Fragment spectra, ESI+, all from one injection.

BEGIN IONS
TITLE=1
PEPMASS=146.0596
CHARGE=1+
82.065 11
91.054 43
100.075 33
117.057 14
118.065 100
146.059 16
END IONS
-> Composition C9H8NO+; not identified further. Confidence 1.00.
Fragment ions: m/z 91.054 C7H7+ loss of C2HNO; m/z 117.057 C8H7N+•; m/z 118.065 C8H8N+ loss of CO; m/z 146.059 precursor

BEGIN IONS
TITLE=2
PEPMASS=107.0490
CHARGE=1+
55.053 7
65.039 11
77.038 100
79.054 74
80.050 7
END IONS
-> Composition C7H7O+; not identified further. Confidence 1.00.
Fragment ions: m/z 65.039 C5H5+ loss of C2H2O; m/z 77.038 C6H5+ loss of CH2O; m/z 79.054 C6H7+ loss of CO

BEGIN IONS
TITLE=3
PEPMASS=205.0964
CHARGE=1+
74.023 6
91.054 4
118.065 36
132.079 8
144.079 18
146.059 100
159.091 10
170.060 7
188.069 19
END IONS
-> Tryptophan, C11H12N2O2, [M+H]+, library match (level 2). SMILES NC(Cc1c[nH]c2ccccc12)C(=O)O.
Fragment ions: m/z 74.023 C2H4NO2+; m/z 91.054 C7H7+; m/z 118.065 C8H8N+ (*c1c[nH]c2ccccc12); m/z 146.059 C9H8NO+ loss of C2H5NO; m/z 159.091 C10H11N2+ tryptophan immonium; m/z 170.060 C11H8NO+ loss of H2O + NH3

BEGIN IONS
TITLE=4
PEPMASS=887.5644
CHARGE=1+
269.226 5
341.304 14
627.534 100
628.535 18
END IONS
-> C47H84O13P+; most likely C47H83O13P as [M+H]+. No structure assigned. Likely class: Glycerophospholipids. Confidence 0.97.
Fragment ions: m/z 269.226 C20H29+; m/z 341.304 C21H41O3+; m/z 627.534 C41H71O4+

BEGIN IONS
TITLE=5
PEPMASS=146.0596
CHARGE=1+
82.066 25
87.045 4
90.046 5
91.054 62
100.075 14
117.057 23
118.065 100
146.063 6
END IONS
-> Composition C9H8NO+; not identified further. Confidence 1.00.
Fragment ions: m/z 91.054 C7H7+ loss of C2HNO; m/z 117.057 C8H7N+•; m/z 118.065 C8H8N+ loss of CO

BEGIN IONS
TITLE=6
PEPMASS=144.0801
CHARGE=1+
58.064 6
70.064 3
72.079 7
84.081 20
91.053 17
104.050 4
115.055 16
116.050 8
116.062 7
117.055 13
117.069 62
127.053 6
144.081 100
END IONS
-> Composition C10H10N+; not identified further. Confidence 1.00.
Fragment ions: m/z 91.053 C7H7+ loss of C3H3N; m/z 104.050 C7H6N+ loss of C3H4; m/z 115.055 C9H7+ loss of CH3N; m/z 116.050 C8H6N+ loss of C2H4; m/z 116.062 C9H8+•; m/z 117.069 C9H9+ loss of HCN; m/z 127.053 C10H7+ loss of NH3; m/z 144.081 precursor

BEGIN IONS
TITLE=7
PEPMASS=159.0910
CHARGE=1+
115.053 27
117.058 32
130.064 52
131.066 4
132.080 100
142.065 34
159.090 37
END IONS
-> Composition C10H11N2+; not identified further. Confidence 1.00.
Fragment ions: m/z 115.053 C9H7+ loss of CH4N2; m/z 117.058 C8H7N+•; m/z 130.064 C9H8N+ loss of CH3N; m/z 132.080 C9H10N+ loss of HCN; m/z 142.065 C10H8N+ loss of NH3; m/z 159.090 precursor

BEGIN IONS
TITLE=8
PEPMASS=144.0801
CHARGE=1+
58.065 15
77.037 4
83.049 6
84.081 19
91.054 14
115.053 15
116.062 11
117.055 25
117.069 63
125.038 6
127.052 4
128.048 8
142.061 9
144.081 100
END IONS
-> Composition C10H10N+; not identified further. Confidence 1.00.
Fragment ions: m/z 91.054 C7H7+ loss of C3H3N; m/z 115.053 C9H7+ loss of CH3N; m/z 116.062 C9H8+•; m/z 117.069 C9H9+ loss of HCN; m/z 144.081 precursor

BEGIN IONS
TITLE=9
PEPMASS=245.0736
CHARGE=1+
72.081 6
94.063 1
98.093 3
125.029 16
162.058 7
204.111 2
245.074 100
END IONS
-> Not annotated.

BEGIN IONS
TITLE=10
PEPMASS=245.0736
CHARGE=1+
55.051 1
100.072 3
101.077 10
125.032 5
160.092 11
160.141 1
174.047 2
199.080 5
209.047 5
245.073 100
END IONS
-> Unassigned.

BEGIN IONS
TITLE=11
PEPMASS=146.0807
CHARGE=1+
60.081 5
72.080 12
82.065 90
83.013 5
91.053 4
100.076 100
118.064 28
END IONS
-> C6H12NO3+; most likely C6H11NO3 as [M+H]+. No structure assigned. Confidence 0.99.
Fragment ions: m/z 60.081 C3H10N+ loss of C3H2O3; m/z 72.080 C4H10N+ loss of C2H2O3; m/z 82.065 C5H8N+ loss of CH2O2 + H2O; m/z 83.013 C4H3O2+ loss of C2H9NO; m/z 100.076 C5H10NO+ loss of CH2O2

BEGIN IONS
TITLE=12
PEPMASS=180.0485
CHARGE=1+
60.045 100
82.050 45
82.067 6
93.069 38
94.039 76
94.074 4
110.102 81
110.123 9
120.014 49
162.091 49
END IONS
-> No annotation.

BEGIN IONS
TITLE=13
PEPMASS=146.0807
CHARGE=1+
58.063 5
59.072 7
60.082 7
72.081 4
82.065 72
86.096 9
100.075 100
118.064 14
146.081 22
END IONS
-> C6H12NO3+; most likely C6H11NO3 as [M+H]+. No structure assigned. Likely class: Carboxylic acids and derivatives. Confidence 0.98.
Fragment ions: m/z 72.081 C4H10N+ loss of C2H2O3; m/z 82.065 C5H8N+ loss of CH2O2 + H2O; m/z 100.075 C5H10NO+ loss of CH2O2; m/z 146.081 precursor

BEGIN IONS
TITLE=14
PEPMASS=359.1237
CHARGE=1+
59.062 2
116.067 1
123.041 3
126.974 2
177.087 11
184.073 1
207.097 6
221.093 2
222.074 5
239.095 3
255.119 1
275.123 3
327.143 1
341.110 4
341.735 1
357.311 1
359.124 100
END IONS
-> No annotation.

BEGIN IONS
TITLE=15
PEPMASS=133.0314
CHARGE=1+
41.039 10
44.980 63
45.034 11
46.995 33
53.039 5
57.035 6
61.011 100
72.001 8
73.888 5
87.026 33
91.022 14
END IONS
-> C5H9O2S+; most likely C5H8O2S as [M+H]+. No structure assigned. Confidence 0.94.
Fragment ions: m/z 41.039 C3H5+ loss of C2H4O2S; m/z 44.980 CHS+ loss of C4H8O2; m/z 45.034 C2H5O+ loss of C3H4OS; m/z 46.995 CH3S+ loss of C4H6O2; m/z 53.039 C4H5+ loss of CH4O2S; m/z 61.011 C2H5S+ loss of C3H4O2; m/z 87.026 C4H7S+ loss of CH2O2; m/z 91.022 C3H7OS+ loss of C2H2O
Candidates for C5H8O2S [M+H]+, with the chance of each: 23% 3-methylsulfanyloxolan-2-one, CSC1CCOC1=O; 77% none of these

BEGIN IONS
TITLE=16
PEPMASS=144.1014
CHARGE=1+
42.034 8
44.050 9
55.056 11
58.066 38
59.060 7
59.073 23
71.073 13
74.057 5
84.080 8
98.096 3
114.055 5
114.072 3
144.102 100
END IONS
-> Composition C7H14NO2+; not identified further. Likely class: Carboxylic acids and derivatives. Confidence 1.00.
Fragment ions: m/z 42.034 C2H4N+; m/z 44.050 C2H6N+; m/z 58.066 C3H8N+ loss of C4H6O2; m/z 84.080 C5H10N+ loss of C2H4O2; m/z 98.096 C6H12N+ loss of CH2O2; m/z 114.055 C5H8NO2+ loss of C2H6; m/z 144.102 precursor

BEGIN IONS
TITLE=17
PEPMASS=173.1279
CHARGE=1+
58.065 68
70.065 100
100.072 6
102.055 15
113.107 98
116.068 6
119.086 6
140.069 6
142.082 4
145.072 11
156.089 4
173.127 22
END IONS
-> C8H17N2O2+; most likely C8H16N2O2 as [M+H]+. No structure assigned. Confidence 0.97.
Fragment ions: m/z 58.065 C3H8N+; m/z 70.065 C4H8N+; m/z 102.055 C4H8NO2+ loss of C4H9N; m/z 113.107 C6H13N2+ loss of C2H4O2; m/z 173.127 precursor
Candidates for C8H16N2O2 [M+H]+, with the chance of each: 41% 2-(1,4-dimethylpiperazin-2-yl)acetic acid, CN1CCN(C)C(CC(=O)O)C1; 59% none of these

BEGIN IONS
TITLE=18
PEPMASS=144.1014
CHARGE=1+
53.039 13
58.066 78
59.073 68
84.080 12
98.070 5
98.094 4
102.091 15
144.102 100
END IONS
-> Composition C7H14NO2+; not identified further. Confidence 1.00.
Fragment ions: m/z 53.039 C4H5+ loss of C3H9NO2; m/z 58.066 C3H8N+ loss of C4H6O2; m/z 84.080 C5H10N+ loss of C2H4O2; m/z 102.091 C5H12NO+ loss of C2H2O; m/z 144.102 precursor

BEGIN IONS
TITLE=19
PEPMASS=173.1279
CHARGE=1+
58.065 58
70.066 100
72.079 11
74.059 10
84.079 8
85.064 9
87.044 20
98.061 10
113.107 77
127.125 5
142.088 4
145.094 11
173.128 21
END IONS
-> C8H17N2O2+; most likely C8H16N2O2 as [M+H]+. No structure assigned. Confidence 0.96.
Fragment ions: m/z 58.065 C3H8N+; m/z 70.066 C4H8N+; m/z 85.064 C5H9O+ loss of C3H8N2O; m/z 87.044 C4H7O2+ loss of C4H10N2; m/z 98.061 C5H8NO+ loss of C3H9NO; m/z 113.107 C6H13N2+ loss of C2H4O2; m/z 173.128 precursor
Candidates for C8H16N2O2 [M+H]+, with the chance of each: 41% 2-(1,4-dimethylpiperazin-2-yl)acetic acid, CN1CCN(C)C(CC(=O)O)C1; 59% none of these

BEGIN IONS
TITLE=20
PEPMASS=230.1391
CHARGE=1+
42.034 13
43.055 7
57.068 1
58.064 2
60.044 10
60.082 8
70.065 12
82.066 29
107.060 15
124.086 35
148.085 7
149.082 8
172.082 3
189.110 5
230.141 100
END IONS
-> Composition C12H16N5+; not identified further. Confidence 0.94.
Fragment ions: m/z 42.034 C2H4N+; m/z 43.055 C3H7+; m/z 70.065 C4H8N+; m/z 82.066 C5H8N+; m/z 107.060 C6H7N2+; m/z 124.086 C6H10N3+; m/z 149.082 C7H9N4+ loss of C5H7N; m/z 230.141 precursor

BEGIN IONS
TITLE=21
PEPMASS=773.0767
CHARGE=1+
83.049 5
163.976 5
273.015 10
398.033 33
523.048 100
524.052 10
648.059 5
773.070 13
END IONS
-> Not annotated.

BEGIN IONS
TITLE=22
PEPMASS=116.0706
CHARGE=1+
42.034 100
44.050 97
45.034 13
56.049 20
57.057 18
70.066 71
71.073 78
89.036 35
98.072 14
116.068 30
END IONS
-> Composition C5H10NO2+; not identified further. Confidence 1.00.
Fragment ions: m/z 42.034 C2H4N+ loss of C3H6O2; m/z 44.050 C2H6N+ loss of C3H4O2; m/z 45.034 C2H5O+ loss of C3H5NO; m/z 56.049 C3H6N+ loss of C2H4O2; m/z 70.066 C4H8N+ loss of CH2O2

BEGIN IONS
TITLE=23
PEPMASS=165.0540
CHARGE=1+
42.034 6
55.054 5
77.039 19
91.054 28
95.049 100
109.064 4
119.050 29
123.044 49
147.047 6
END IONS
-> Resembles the [M+H-H2O]+ spectrum of Tropic acid (O=C(O)C(CO)c1ccccc1, m/z 149.0597); the precursor differs by +O. Ion formula C9H9O3+. Likely change: an extra oxygen (hydroxylated or oxidized form). The link is tentative.
Fragment ions: m/z 77.039 C6H5+ loss of C3H4O3; m/z 91.054 C7H7+ loss of C2H2O3; m/z 95.049 C6H7O+ loss of C3H2O2; m/z 109.064 C7H9O+ loss of C2O2; m/z 119.050 C8H7O+ loss of CH2O2; m/z 123.044 C7H7O2+ loss of C2H2O

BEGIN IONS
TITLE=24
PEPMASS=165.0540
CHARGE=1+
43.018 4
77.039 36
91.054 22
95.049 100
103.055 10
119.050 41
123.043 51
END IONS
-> Level 3: related to the [M+H-H2O]+ ion of Tropic acid, O=C(O)C(CO)c1ccccc1, with +O (+15.9949 Da). Ion formula C9H9O3+. Probably an extra oxygen (hydroxylated or oxidized form); the site is not known. The scaffold is a hypothesis.
Fragment ions: m/z 77.039 C6H5+ loss of C3H4O3; m/z 91.054 C7H7+ loss of C2H2O3; m/z 95.049 C6H7O+ loss of C3H2O2; m/z 103.055 C8H7+ loss of CH2O3; m/z 119.050 C8H7O+ loss of CH2O2; m/z 123.043 C7H7O2+ loss of C2H2O

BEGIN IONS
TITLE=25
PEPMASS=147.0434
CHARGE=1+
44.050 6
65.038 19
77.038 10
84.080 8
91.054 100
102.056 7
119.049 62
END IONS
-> Composition C9H7O2+; not identified further. Confidence 1.00.
Fragment ions: m/z 65.038 C5H5+ loss of C4H2O2; m/z 77.038 C6H5+ loss of C3H2O2; m/z 91.054 C7H7+ loss of C2O2; m/z 119.049 C8H7O+ loss of CO

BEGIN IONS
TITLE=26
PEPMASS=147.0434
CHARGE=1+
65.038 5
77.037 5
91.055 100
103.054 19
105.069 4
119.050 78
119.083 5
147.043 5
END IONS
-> Composition C9H7O2+; not identified further. Confidence 1.00.
Fragment ions: m/z 65.038 C5H5+ loss of C4H2O2; m/z 91.055 C7H7+ loss of C2O2; m/z 103.054 C8H7+ loss of CO2; m/z 119.050 C8H7O+ loss of CO; m/z 147.043 precursor

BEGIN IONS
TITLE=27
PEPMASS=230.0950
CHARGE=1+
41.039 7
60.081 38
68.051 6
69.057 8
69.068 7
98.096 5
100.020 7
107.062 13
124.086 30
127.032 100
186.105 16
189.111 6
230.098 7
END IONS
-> C9H16N3O2S, [M]+: Ergothioneine or an isomer (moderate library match). C[N+](C)(C)C(Cc1c[nH]c(=S)[nH]1)C(=O)O.
Fragment ions: m/z 60.081 C3H10N+; m/z 127.032 C5H7N2S+; m/z 186.105 C8H16N3S+ loss of CO2; m/z 230.098 precursor

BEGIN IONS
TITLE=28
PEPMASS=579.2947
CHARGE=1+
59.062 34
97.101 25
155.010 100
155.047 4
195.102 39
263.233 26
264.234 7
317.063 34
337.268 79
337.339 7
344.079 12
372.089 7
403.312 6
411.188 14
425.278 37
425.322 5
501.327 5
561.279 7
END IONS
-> Unknown.

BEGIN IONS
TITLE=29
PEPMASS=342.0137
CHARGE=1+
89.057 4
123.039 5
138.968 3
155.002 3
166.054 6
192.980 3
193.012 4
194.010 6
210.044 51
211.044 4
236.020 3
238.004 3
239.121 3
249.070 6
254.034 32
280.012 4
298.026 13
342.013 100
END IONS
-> Unknown.

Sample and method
Sample origin: Homo sapiens
Instrument: 6545 Q-TOF LC/MS
Dataset: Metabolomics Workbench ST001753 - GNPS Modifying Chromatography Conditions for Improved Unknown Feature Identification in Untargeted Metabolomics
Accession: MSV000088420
